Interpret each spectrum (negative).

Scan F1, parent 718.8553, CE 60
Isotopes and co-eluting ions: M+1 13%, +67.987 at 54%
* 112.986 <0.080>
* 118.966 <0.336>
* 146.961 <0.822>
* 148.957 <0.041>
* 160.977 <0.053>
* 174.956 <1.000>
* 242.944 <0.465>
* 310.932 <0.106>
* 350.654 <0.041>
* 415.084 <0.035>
No annotation. RT = 11.6 min

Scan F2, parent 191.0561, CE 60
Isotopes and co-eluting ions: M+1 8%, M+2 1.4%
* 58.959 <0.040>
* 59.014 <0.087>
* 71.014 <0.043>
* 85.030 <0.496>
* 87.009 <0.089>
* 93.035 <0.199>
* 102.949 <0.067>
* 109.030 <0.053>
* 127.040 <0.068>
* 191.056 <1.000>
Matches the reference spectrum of Quinic acid. Formula C7H12O6, ion [M-H]-, structure C1C(O)C(O)C(O)CC1(O)C(=O)O. RT = 11.6 min

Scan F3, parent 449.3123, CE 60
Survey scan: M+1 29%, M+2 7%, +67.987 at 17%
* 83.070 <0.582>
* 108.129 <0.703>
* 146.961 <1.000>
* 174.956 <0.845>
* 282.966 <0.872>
Unknown. RT = 11.6 min

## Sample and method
Instrument: Thermo Q Exactive Orbitrap
Method: negative mode
Material: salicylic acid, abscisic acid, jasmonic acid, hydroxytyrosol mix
Run type: standard
Run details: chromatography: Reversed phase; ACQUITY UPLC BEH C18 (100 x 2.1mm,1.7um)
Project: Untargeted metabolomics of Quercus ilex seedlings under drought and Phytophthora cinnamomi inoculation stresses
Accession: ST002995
